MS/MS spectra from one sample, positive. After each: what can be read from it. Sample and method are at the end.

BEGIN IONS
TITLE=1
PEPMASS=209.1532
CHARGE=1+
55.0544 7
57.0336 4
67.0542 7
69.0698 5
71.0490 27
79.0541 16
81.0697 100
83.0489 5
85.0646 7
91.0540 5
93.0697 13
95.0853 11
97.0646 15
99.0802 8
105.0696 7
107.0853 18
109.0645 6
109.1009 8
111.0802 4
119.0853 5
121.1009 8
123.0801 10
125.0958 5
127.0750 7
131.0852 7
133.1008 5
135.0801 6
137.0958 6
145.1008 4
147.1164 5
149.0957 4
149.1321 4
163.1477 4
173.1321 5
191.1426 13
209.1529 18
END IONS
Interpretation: The ion is C13H21O2+. Observed at 279 s.
Peaks: m/z 55.0544 C4H7+ | m/z 57.0336 C3H5O+ | m/z 67.0542 C5H7+ | m/z 69.0698 C5H9+ | m/z 71.0490 C4H7O+ | m/z 79.0541 C6H7+ | m/z 81.0697 C6H9+ | m/z 83.0489 C5H7O+ | m/z 85.0646 C5H9O+ | m/z 91.0540 C7H7+ | m/z 93.0697 C7H9+ | m/z 95.0853 C7H11+ | m/z 97.0646 C6H9O+ | m/z 99.0802 C6H11O+ | m/z 105.0696 C8H9+ | m/z 107.0853 C8H11+ | m/z 109.0645 C7H9O+ | m/z 109.1009 C8H13+ | m/z 119.0853 C9H11+ (loss of C4H10O2) | m/z 123.0801 C8H11O+ (loss of C5H10O) | m/z 125.0958 C8H13O+ (loss of C5H8O) | m/z 127.0750 C7H11O2+ (loss of C6H10) | m/z 131.0852 C10H11+ (loss of C3H10O2) | m/z 133.1008 C10H13+ (loss of C3H8O2) | m/z 135.0801 C9H11O+ (loss of C4H10O) | m/z 137.0958 C9H13O+ (loss of C4H8O) | m/z 145.1008 C11H13+ (loss of C2H8O2) | m/z 147.1164 C11H15+ (loss of C2H6O2) | m/z 149.0957 C10H13O+ (loss of C3H8O) | m/z 149.1321 C11H17+ (loss of C2H4O2) | m/z 173.1321 C13H17+ (loss of 2 H2O) | m/z 191.1426 C13H19O+ (loss of H2O) | m/z 209.1529 precursor

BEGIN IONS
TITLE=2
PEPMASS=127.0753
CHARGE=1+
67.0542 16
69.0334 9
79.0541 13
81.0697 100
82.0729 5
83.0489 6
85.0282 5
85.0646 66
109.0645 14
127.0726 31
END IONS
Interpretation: Level 3: related to the [M+H]+ ion of Benzyl alcohol, OCc1ccccc1, with +H2O (+18.0106 Da). (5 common, 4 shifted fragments) That gives C7H11O2+. Most simply water added: a hydrated form, or a less dehydrated ion of the same compound, position undetermined. The scaffold is a hypothesis. Observed at 282 s.
Peaks: m/z 67.0542 C5H7+ (loss of C2H4O2) | m/z 79.0541 C6H7+ (loss of CH4O2) | m/z 81.0697 C6H9+ (loss of CH2O2) | m/z 83.0489 C5H7O+ (loss of C2H4O) | m/z 85.0646 C5H9O+ (loss of C2H2O) | m/z 109.0645 C7H9O+ (loss of H2O)

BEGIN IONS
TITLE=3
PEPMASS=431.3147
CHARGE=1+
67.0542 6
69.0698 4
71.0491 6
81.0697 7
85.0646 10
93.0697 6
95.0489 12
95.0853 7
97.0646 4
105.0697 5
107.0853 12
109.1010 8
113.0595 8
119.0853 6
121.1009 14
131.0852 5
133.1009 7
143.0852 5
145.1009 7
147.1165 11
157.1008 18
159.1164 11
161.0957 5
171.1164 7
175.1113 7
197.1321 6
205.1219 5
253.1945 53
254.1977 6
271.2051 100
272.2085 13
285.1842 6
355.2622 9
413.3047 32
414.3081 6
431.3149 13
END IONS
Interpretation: The ion is C27H43O4+. Likely class: Steroids and steroid derivatives. Observed at 282 s.
Peaks: m/z 67.0542 C5H7+ | m/z 69.0698 C5H9+ | m/z 71.0491 C4H7O+ | m/z 81.0697 C6H9+ | m/z 85.0646 C5H9O+ | m/z 93.0697 C7H9+ | m/z 95.0489 C6H7O+ | m/z 95.0853 C7H11+ | m/z 97.0646 C6H9O+ | m/z 105.0697 C8H9+ | m/z 107.0853 C8H11+ | m/z 109.1010 C8H13+ | m/z 113.0595 C6H9O2+ | m/z 119.0853 C9H11+ | m/z 131.0852 C10H11+ | m/z 133.1009 C10H13+ | m/z 143.0852 C11H11+ | m/z 145.1009 C11H13+ | m/z 147.1165 C11H15+ | m/z 157.1008 C12H13+ | m/z 159.1164 C12H15+ | m/z 161.0957 C11H13O+ | m/z 171.1164 C13H15+ | m/z 175.1113 C12H15O+ | m/z 197.1321 C15H17+ | m/z 205.1219 C13H17O2+ | m/z 253.1945 C19H25+ | m/z 271.2051 C19H27O+ | m/z 285.1842 C19H25O2+ | m/z 355.2622 C24H35O2+ (loss of C3H8O2) | m/z 413.3047 C27H41O3+ (loss of H2O) | m/z 431.3149 precursor

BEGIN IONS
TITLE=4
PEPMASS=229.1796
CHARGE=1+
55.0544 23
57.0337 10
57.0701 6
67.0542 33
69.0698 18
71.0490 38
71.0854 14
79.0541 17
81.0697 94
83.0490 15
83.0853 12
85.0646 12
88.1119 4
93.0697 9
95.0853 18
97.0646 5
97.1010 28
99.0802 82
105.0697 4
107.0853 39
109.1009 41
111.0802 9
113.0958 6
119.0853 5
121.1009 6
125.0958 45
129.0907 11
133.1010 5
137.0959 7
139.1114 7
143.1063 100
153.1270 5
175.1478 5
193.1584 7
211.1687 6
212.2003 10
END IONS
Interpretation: Likely formula C13H24O3 ([M+H]+, ion C13H25O3+). Observed at 282 s.
Peaks: m/z 55.0544 C4H7+ | m/z 57.0337 C3H5O+ | m/z 57.0701 C4H9+ | m/z 67.0542 C5H7+ | m/z 69.0698 C5H9+ | m/z 71.0490 C4H7O+ | m/z 71.0854 C5H11+ | m/z 79.0541 C6H7+ | m/z 81.0697 C6H9+ | m/z 83.0490 C5H7O+ | m/z 83.0853 C6H11+ | m/z 85.0646 C5H9O+ | m/z 93.0697 C7H9+ | m/z 95.0853 C7H11+ | m/z 97.0646 C6H9O+ | m/z 97.1010 C7H13+ | m/z 99.0802 C6H11O+ | m/z 105.0697 C8H9+ | m/z 107.0853 C8H11+ | m/z 109.1009 C8H13+ | m/z 111.0802 C7H11O+ | m/z 113.0958 C7H13O+ | m/z 119.0853 C9H11+ | m/z 125.0958 C8H13O+ | m/z 129.0907 C7H13O2+ | m/z 133.1010 C10H13+ (loss of C3H12O3) | m/z 139.1114 C9H15O+ (loss of C4H10O2) | m/z 143.1063 C8H15O2+ (loss of C5H10O) | m/z 153.1270 C10H17O+ (loss of C3H8O2) | m/z 175.1478 C13H19+ (loss of 3 H2O) | m/z 193.1584 C13H21O+ (loss of 2 H2O) | m/z 211.1687 C13H23O2+ (loss of H2O)

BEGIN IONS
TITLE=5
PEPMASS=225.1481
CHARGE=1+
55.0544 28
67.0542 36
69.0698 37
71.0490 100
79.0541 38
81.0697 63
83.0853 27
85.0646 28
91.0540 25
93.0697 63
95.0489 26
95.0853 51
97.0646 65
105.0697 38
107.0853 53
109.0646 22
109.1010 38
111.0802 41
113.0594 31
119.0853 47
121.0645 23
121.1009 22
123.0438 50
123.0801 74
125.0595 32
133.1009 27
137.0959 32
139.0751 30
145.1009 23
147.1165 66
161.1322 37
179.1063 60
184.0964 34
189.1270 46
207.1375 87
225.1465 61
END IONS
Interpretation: The ion is C13H21O3+. Observed at 282 s.
Peaks: m/z 55.0544 C4H7+ | m/z 67.0542 C5H7+ | m/z 69.0698 C5H9+ | m/z 71.0490 C4H7O+ | m/z 79.0541 C6H7+ | m/z 81.0697 C6H9+ | m/z 83.0853 C6H11+ | m/z 85.0646 C5H9O+ | m/z 91.0540 C7H7+ | m/z 93.0697 C7H9+ | m/z 95.0489 C6H7O+ | m/z 95.0853 C7H11+ | m/z 97.0646 C6H9O+ | m/z 105.0697 C8H9+ | m/z 107.0853 C8H11+ | m/z 109.0646 C7H9O+ | m/z 109.1010 C8H13+ | m/z 111.0802 C7H11O+ | m/z 113.0594 C6H9O2+ | m/z 119.0853 C9H11+ | m/z 121.0645 C8H9O+ | m/z 123.0438 C7H7O2+ | m/z 123.0801 C8H11O+ | m/z 125.0595 C7H9O2+ | m/z 133.1009 C10H13+ (loss of C3H8O3) | m/z 137.0959 C9H13O+ (loss of C4H8O2) | m/z 139.0751 C8H11O2+ (loss of C5H10O) | m/z 145.1009 C11H13+ (loss of C2H8O3) | m/z 147.1165 C11H15+ (loss of C2H6O3) | m/z 161.1322 C12H17+ (loss of CH2O2 + H2O) | m/z 179.1063 C11H15O2+ (loss of C2H6O) | m/z 189.1270 C13H17O+ (loss of 2 H2O) | m/z 207.1375 C13H19O2+ (loss of H2O) | m/z 225.1465 precursor

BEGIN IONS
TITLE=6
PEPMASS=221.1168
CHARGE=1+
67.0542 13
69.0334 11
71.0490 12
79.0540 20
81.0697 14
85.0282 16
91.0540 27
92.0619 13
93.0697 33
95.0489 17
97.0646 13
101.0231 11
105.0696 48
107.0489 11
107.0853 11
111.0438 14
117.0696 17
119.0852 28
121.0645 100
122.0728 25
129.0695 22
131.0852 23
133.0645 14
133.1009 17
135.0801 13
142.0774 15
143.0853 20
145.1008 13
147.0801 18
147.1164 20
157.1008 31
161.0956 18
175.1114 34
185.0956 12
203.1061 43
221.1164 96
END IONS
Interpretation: Level 3: related to the [M+H]+ ion of Rupestonic acid, C=C(C(=O)O)C1CCC(C)C2CC(=O)C(C)=C2C1, with -C2H4 (-28.0313 Da). (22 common, 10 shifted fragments) Ion C13H17O3+, neutral C13H16O3. The scaffold is a hypothesis. Observed at 283 s.
Peaks: m/z 67.0542 C5H7+ | m/z 69.0334 C4H5O+ | m/z 79.0540 C6H7+ | m/z 81.0697 C6H9+ | m/z 91.0540 C7H7+ | m/z 93.0697 C7H9+ | m/z 95.0489 C6H7O+ | m/z 97.0646 C6H9O+ | m/z 105.0696 C8H9+ | m/z 107.0489 C7H7O+ | m/z 107.0853 C8H11+ | m/z 117.0696 C9H9+ | m/z 119.0852 C9H11+ | m/z 121.0645 C8H9O+ | m/z 129.0695 C10H9+ (loss of C3H8O3) | m/z 131.0852 C10H11+ (loss of C3H6O3) | m/z 133.0645 C9H9O+ (loss of C4H8O2) | m/z 133.1009 C10H13+ (loss of C3H4O3) | m/z 135.0801 C9H11O+ (loss of C4H6O2) | m/z 142.0774 C11H10+• | m/z 143.0853 C11H11+ (loss of C2H6O3) | m/z 145.1008 C11H13+ (loss of C2H4O3) | m/z 147.0801 C10H11O+ (loss of C3H6O2) | m/z 147.1164 C11H15+ (loss of C2H2O3) | m/z 157.1008 C12H13+ (loss of CH2O2 + H2O) | m/z 161.0956 C11H13O+ (loss of C2H4O2) | m/z 175.1114 C12H15O+ (loss of CH2O2) | m/z 185.0956 C13H13O+ (loss of 2 H2O) | m/z 203.1061 C13H15O2+ (loss of H2O) | m/z 221.1164 precursor

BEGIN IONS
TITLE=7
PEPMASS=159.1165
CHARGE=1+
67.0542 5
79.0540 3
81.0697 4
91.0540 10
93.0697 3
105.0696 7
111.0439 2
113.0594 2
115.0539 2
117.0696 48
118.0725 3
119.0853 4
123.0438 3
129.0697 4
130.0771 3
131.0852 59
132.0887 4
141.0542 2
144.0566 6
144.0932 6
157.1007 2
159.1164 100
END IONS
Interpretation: The ion is C12H15+. Observed at 284 s.
Peaks: m/z 67.0542 C5H7+ (loss of C7H8) | m/z 79.0540 C6H7+ (loss of C6H8) | m/z 81.0697 C6H9+ (loss of C6H6) | m/z 91.0540 C7H7+ (loss of C5H8) | m/z 93.0697 C7H9+ (loss of C5H6) | m/z 105.0696 C8H9+ (loss of C4H6) | m/z 117.0696 C9H9+ (loss of C3H6) | m/z 119.0853 C9H11+ (loss of C3H4) | m/z 129.0697 C10H9+ (loss of C2H6) | m/z 131.0852 C10H11+ (loss of C2H4) | m/z 144.0932 C11H12+• | m/z 159.1164 precursor

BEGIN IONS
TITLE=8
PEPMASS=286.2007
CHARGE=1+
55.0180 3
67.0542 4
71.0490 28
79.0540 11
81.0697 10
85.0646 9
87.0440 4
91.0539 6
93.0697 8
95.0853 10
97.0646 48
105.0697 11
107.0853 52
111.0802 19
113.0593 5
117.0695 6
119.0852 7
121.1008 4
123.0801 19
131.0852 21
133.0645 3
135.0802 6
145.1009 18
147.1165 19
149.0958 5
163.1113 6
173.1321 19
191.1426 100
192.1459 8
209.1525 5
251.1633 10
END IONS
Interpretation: Likely formula C15H24O4 ([M+NH4]+, ion C15H28NO4+). Observed at 285 s.
Peaks: m/z 71.0490 C4H7O+ | m/z 79.0540 C6H7+ | m/z 81.0697 C6H9+ | m/z 85.0646 C5H9O+ | m/z 91.0539 C7H7+ | m/z 93.0697 C7H9+ | m/z 95.0853 C7H11+ | m/z 97.0646 C6H9O+ | m/z 105.0697 C8H9+ | m/z 107.0853 C8H11+ | m/z 111.0802 C7H11O+ | m/z 113.0593 C6H9O2+ | m/z 117.0695 C9H9+ | m/z 119.0852 C9H11+ | m/z 123.0801 C8H11O+ | m/z 131.0852 C10H11+ | m/z 135.0802 C9H11O+ | m/z 145.1009 C11H13+ | m/z 147.1165 C11H15+ | m/z 149.0958 C10H13O+ | m/z 173.1321 C13H17+ | m/z 191.1426 C13H19O+ (loss of C2H9NO3) | m/z 209.1525 C13H21O2+ (loss of C2H7NO2) | m/z 251.1633 C15H23O3+ (loss of H2O + NH3)

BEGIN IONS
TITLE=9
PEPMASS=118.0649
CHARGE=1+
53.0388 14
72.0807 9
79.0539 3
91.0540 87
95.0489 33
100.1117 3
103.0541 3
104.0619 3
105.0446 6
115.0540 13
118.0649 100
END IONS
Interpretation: The ion is C8H8N+. Observed at 286 s.
Peaks: m/z 53.0388 C4H5+ (loss of C4H3N) | m/z 91.0540 C7H7+ (loss of HCN) | m/z 118.0649 precursor

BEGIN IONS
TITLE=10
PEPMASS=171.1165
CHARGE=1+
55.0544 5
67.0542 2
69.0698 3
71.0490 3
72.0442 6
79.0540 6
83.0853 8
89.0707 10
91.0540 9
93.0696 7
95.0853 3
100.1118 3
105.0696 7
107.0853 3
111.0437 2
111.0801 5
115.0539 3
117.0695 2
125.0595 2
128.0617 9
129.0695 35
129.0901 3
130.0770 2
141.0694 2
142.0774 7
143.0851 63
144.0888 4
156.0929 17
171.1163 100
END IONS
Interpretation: The ion is C13H15+. Observed at 289 s.
Peaks: m/z 55.0544 C4H7+ | m/z 69.0698 C5H9+ | m/z 79.0540 C6H7+ (loss of C7H8) | m/z 83.0853 C6H11+ (loss of C7H4) | m/z 91.0540 C7H7+ (loss of C6H8) | m/z 93.0696 C7H9+ (loss of C6H6) | m/z 95.0853 C7H11+ (loss of C6H4) | m/z 105.0696 C8H9+ (loss of C5H6) | m/z 107.0853 C8H11+ (loss of C5H4) | m/z 115.0539 C9H7+ (loss of C4H8) | m/z 128.0617 C10H8+• | m/z 129.0695 C10H9+ (loss of C3H6) | m/z 142.0774 C11H10+• | m/z 143.0851 C11H11+ (loss of C2H4) | m/z 156.0929 C12H12+• | m/z 171.1163 precursor

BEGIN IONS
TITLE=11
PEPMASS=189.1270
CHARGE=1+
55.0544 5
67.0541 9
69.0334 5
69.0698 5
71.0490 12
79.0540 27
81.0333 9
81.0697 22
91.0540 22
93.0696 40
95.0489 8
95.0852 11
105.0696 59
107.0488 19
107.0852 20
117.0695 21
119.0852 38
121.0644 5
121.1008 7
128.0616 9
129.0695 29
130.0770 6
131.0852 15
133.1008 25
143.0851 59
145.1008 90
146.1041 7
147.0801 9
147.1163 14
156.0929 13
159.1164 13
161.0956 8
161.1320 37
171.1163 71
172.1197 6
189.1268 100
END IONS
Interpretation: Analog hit: Dihydrojasmonic Acid | CCCCCC1C(=O)CCC1CC(=O)O | [M+H-2H2O]+ | delta +12.0000 | +C. 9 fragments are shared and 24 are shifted. Ion formula C13H17O+. The scaffold is a hypothesis. Observed at 289 s.
Peaks: m/z 55.0544 C4H7+ | m/z 67.0541 C5H7+ | m/z 69.0334 C4H5O+ | m/z 69.0698 C5H9+ | m/z 71.0490 C4H7O+ | m/z 79.0540 C6H7+ | m/z 81.0333 C5H5O+ | m/z 81.0697 C6H9+ | m/z 91.0540 C7H7+ (loss of C6H10O) | m/z 93.0696 C7H9+ (loss of C6H8O) | m/z 95.0489 C6H7O+ (loss of C7H10) | m/z 95.0852 C7H11+ (loss of C6H6O) | m/z 105.0696 C8H9+ (loss of C5H8O) | m/z 107.0488 C7H7O+ (loss of C6H10) | m/z 107.0852 C8H11+ (loss of C5H6O) | m/z 117.0695 C9H9+ (loss of C4H8O) | m/z 119.0852 C9H11+ (loss of C4H6O) | m/z 121.0644 C8H9O+ (loss of C5H8) | m/z 129.0695 C10H9+ (loss of C3H8O) | m/z 131.0852 C10H11+ (loss of C3H6O) | m/z 133.1008 C10H13+ (loss of C3H4O) | m/z 143.0851 C11H11+ (loss of C2H6O) | m/z 145.1008 C11H13+ (loss of C2H4O) | m/z 147.0801 C10H11O+ (loss of C3H6) | m/z 147.1163 C11H15+ (loss of C2H2O) | m/z 156.0929 C12H12+• | m/z 159.1164 C12H15+ (loss of CH2O) | m/z 161.0956 C11H13O+ (loss of C2H4) | m/z 161.1320 C12H17+ (loss of CO) | m/z 171.1163 C13H15+ (loss of H2O) | m/z 189.1268 precursor

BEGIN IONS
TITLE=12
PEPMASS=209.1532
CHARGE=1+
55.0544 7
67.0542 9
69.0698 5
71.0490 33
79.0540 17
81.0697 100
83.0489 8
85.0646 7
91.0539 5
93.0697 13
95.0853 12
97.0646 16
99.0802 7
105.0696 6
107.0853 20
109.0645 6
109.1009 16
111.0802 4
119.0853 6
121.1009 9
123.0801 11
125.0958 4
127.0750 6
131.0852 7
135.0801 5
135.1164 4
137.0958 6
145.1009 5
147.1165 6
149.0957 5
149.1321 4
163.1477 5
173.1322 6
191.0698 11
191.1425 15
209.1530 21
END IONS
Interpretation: The ion is C13H21O2+. Observed at 290 s.
Peaks: m/z 55.0544 C4H7+ | m/z 67.0542 C5H7+ | m/z 69.0698 C5H9+ | m/z 71.0490 C4H7O+ | m/z 79.0540 C6H7+ | m/z 81.0697 C6H9+ | m/z 83.0489 C5H7O+ | m/z 85.0646 C5H9O+ | m/z 91.0539 C7H7+ | m/z 93.0697 C7H9+ | m/z 95.0853 C7H11+ | m/z 97.0646 C6H9O+ | m/z 99.0802 C6H11O+ | m/z 105.0696 C8H9+ | m/z 107.0853 C8H11+ | m/z 109.0645 C7H9O+ | m/z 109.1009 C8H13+ | m/z 111.0802 C7H11O+ (loss of C6H10O) | m/z 119.0853 C9H11+ (loss of C4H10O2) | m/z 123.0801 C8H11O+ (loss of C5H10O) | m/z 125.0958 C8H13O+ (loss of C5H8O) | m/z 127.0750 C7H11O2+ (loss of C6H10) | m/z 131.0852 C10H11+ (loss of C3H10O2) | m/z 135.0801 C9H11O+ (loss of C4H10O) | m/z 135.1164 C10H15+ (loss of C3H6O2) | m/z 137.0958 C9H13O+ (loss of C4H8O) | m/z 145.1009 C11H13+ (loss of C2H8O2) | m/z 147.1165 C11H15+ (loss of C2H6O2) | m/z 149.0957 C10H13O+ (loss of C3H8O) | m/z 163.1477 C12H19+ (loss of CH2O2) | m/z 173.1322 C13H17+ (loss of 2 H2O) | m/z 191.1425 C13H19O+ (loss of H2O) | m/z 209.1530 precursor

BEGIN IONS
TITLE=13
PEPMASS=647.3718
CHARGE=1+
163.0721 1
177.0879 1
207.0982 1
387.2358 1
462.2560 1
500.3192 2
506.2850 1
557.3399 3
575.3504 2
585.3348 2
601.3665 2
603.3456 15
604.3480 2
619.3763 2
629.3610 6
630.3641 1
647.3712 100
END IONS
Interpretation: Likely formula C30H52N6O8 ([M+Na]+, ion C30H52N6NaO8+). Likely class: Carboxylic acids and derivatives. Observed at 290 s.
Peaks: m/z 557.3399 C27H46N6NaO5+ (loss of C3H6O3) | m/z 575.3504 C27H48N6NaO6+ (loss of C3H4O2) | m/z 585.3348 C28H46N6NaO6+ (loss of C2H6O2) | m/z 601.3665 C29H50N6NaO6+ (loss of CH2O2) | m/z 603.3456 C28H48N6NaO7+ (loss of C2H4O) | m/z 619.3763 C29H52N6NaO7+ (loss of CO) | m/z 629.3610 C30H50N6NaO7+ (loss of H2O) | m/z 647.3712 precursor

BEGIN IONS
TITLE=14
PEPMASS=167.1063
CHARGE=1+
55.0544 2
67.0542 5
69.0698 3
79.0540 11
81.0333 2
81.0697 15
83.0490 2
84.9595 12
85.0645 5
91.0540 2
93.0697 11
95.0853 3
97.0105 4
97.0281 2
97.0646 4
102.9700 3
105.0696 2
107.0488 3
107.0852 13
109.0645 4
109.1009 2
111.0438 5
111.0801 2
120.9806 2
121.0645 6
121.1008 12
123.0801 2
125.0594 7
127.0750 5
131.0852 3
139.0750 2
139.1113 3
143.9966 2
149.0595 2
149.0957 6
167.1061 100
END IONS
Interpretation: The ion is C10H15O2+. Observed at 291 s.
Peaks: m/z 55.0544 C4H7+ | m/z 67.0542 C5H7+ | m/z 69.0698 C5H9+ (loss of C5H6O2) | m/z 79.0540 C6H7+ (loss of C4H8O2) | m/z 81.0333 C5H5O+ (loss of C5H10O) | m/z 81.0697 C6H9+ (loss of C4H6O2) | m/z 83.0490 C5H7O+ (loss of C5H8O) | m/z 85.0645 C5H9O+ (loss of C5H6O) | m/z 91.0540 C7H7+ (loss of C3H8O2) | m/z 93.0697 C7H9+ (loss of C3H6O2) | m/z 95.0853 C7H11+ (loss of C3H4O2) | m/z 97.0281 C5H5O2+ (loss of C5H10) | m/z 97.0646 C6H9O+ (loss of C4H6O) | m/z 105.0696 C8H9+ (loss of C2H6O2) | m/z 107.0488 C7H7O+ (loss of C3H8O) | m/z 107.0852 C8H11+ (loss of C2H4O2) | m/z 109.0645 C7H9O+ (loss of C3H6O) | m/z 109.1009 C8H13+ (loss of C2H2O2) | m/z 111.0438 C6H7O2+ (loss of C4H8) | m/z 111.0801 C7H11O+ (loss of C3H4O) | m/z 121.0645 C8H9O+ (loss of C2H6O) | m/z 123.0801 C8H11O+ (loss of C2H4O) | m/z 125.0594 C7H9O2+ (loss of C3H6) | m/z 127.0750 C7H11O2+ (loss of C3H4) | m/z 131.0852 C10H11+ (loss of 2 H2O) | m/z 139.0750 C8H11O2+ (loss of C2H4) | m/z 139.1113 C9H15O+ (loss of CO) | m/z 149.0957 C10H13O+ (loss of H2O) | m/z 167.1061 precursor

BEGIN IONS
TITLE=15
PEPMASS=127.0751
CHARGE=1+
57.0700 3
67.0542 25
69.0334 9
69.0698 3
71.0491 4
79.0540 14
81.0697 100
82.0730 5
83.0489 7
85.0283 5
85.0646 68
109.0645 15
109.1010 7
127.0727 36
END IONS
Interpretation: The ion is C7H11O2+. Observed at 292 s.
Peaks: m/z 67.0542 C5H7+ (loss of C2H4O2) | m/z 69.0334 C4H5O+ (loss of C3H6O) | m/z 71.0491 C4H7O+ (loss of C3H4O) | m/z 79.0540 C6H7+ (loss of CH4O2) | m/z 81.0697 C6H9+ (loss of CH2O2) | m/z 83.0489 C5H7O+ (loss of C2H4O) | m/z 85.0283 C4H5O2+ (loss of C3H6) | m/z 85.0646 C5H9O+ (loss of C2H2O) | m/z 109.0645 C7H9O+ (loss of H2O)

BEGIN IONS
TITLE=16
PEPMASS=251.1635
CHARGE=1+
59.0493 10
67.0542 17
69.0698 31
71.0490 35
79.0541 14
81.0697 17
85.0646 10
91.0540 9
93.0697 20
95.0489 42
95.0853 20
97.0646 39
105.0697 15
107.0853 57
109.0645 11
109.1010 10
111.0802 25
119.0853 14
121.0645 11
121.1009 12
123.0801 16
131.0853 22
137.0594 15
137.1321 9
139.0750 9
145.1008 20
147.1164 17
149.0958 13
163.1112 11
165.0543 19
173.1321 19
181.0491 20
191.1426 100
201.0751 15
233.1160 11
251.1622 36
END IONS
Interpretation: Likely formula C15H22O3 ([M+H]+, ion C15H23O3+). Observed at 294 s.
Peaks: m/z 59.0493 C3H7O+ | m/z 67.0542 C5H7+ | m/z 69.0698 C5H9+ | m/z 71.0490 C4H7O+ | m/z 79.0541 C6H7+ | m/z 81.0697 C6H9+ | m/z 85.0646 C5H9O+ | m/z 91.0540 C7H7+ | m/z 93.0697 C7H9+ | m/z 95.0489 C6H7O+ | m/z 95.0853 C7H11+ | m/z 97.0646 C6H9O+ | m/z 105.0697 C8H9+ | m/z 107.0853 C8H11+ | m/z 109.0645 C7H9O+ | m/z 109.1010 C8H13+ | m/z 111.0802 C7H11O+ | m/z 119.0853 C9H11+ | m/z 121.0645 C8H9O+ | m/z 123.0801 C8H11O+ | m/z 131.0853 C10H11+ | m/z 137.0594 C8H9O2+ | m/z 137.1321 C10H17+ | m/z 139.0750 C8H11O2+ | m/z 145.1008 C11H13+ | m/z 147.1164 C11H15+ | m/z 149.0958 C10H13O+ | m/z 163.1112 C11H15O+ (loss of C4H8O2) | m/z 165.0543 C9H9O3+ (loss of C6H14) | m/z 173.1321 C13H17+ (loss of C2H6O3) | m/z 191.1426 C13H19O+ (loss of C2H4O2) | m/z 251.1622 precursor

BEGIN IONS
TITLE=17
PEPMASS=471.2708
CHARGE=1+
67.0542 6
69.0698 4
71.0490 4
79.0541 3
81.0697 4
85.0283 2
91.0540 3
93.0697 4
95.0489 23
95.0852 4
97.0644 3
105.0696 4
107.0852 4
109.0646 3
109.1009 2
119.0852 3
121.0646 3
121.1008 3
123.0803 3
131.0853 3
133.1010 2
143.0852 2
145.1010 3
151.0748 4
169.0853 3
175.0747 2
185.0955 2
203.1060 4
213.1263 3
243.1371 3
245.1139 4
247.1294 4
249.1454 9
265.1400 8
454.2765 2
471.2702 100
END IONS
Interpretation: Likely formula C26H40O6 ([M+Na]+, ion C26H40NaO6+). Observed at 294 s.
Peaks: m/z 67.0542 C5H7+ | m/z 69.0698 C5H9+ | m/z 71.0490 C4H7O+ | m/z 79.0541 C6H7+ | m/z 81.0697 C6H9+ | m/z 85.0283 C4H5O2+ | m/z 91.0540 C7H7+ | m/z 93.0697 C7H9+ | m/z 95.0489 C6H7O+ | m/z 95.0852 C7H11+ | m/z 97.0644 C6H9O+ | m/z 105.0696 C8H9+ | m/z 107.0852 C8H11+ | m/z 109.0646 C7H9O+ | m/z 109.1009 C8H13+ | m/z 119.0852 C9H11+ | m/z 121.0646 C8H9O+ | m/z 123.0803 C8H11O+ | m/z 131.0853 C10H11+ | m/z 133.1010 C10H13+ | m/z 143.0852 C11H11+ | m/z 145.1010 C11H13+ | m/z 151.0748 C9H11O2+ | m/z 169.0853 C9H13O3+ | m/z 175.0747 C11H11O2+ | m/z 185.0955 C13H13O+ | m/z 203.1060 C13H15O2+ | m/z 213.1263 C15H17O+ | m/z 243.1371 C16H19O2+ | m/z 245.1139 C13H18NaO3+ | m/z 247.1294 C13H20NaO3+ | m/z 249.1454 C13H22NaO3+ | m/z 265.1400 C13H22NaO4+ | m/z 471.2702 precursor

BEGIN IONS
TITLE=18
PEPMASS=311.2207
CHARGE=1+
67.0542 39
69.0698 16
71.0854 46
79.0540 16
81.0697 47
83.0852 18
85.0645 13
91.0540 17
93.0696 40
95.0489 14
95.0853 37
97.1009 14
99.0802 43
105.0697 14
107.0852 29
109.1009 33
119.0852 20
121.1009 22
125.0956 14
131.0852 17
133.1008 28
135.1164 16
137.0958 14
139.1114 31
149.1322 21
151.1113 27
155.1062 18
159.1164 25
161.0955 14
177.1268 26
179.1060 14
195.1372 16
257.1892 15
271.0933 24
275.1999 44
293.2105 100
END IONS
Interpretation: The ion is C18H31O4+. Observed at 294 s.
Peaks: m/z 67.0542 C5H7+ | m/z 69.0698 C5H9+ | m/z 71.0854 C5H11+ | m/z 79.0540 C6H7+ | m/z 81.0697 C6H9+ | m/z 83.0852 C6H11+ | m/z 85.0645 C5H9O+ | m/z 91.0540 C7H7+ | m/z 93.0696 C7H9+ | m/z 95.0489 C6H7O+ | m/z 95.0853 C7H11+ | m/z 97.1009 C7H13+ | m/z 99.0802 C6H11O+ | m/z 105.0697 C8H9+ | m/z 107.0852 C8H11+ | m/z 109.1009 C8H13+ | m/z 119.0852 C9H11+ | m/z 125.0956 C8H13O+ | m/z 131.0852 C10H11+ | m/z 133.1008 C10H13+ | m/z 135.1164 C10H15+ | m/z 137.0958 C9H13O+ | m/z 139.1114 C9H15O+ | m/z 149.1322 C11H17+ | m/z 151.1113 C10H15O+ | m/z 155.1062 C9H15O2+ | m/z 159.1164 C12H15+ | m/z 161.0955 C11H13O+ | m/z 177.1268 C12H17O+ | m/z 179.1060 C11H15O2+ | m/z 195.1372 C12H19O2+ | m/z 257.1892 C18H25O+ (loss of 3 H2O) | m/z 275.1999 C18H27O2+ (loss of 2 H2O) | m/z 293.2105 C18H29O3+ (loss of H2O)

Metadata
Organism: Alternaria
Acquired on: Q Exactive
Material: fungal culture extract
Method: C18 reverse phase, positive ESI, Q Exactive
Extract: ethyl acetate
Time: 3 weeks
Project: Chemical and Genetic Fungal Diversity
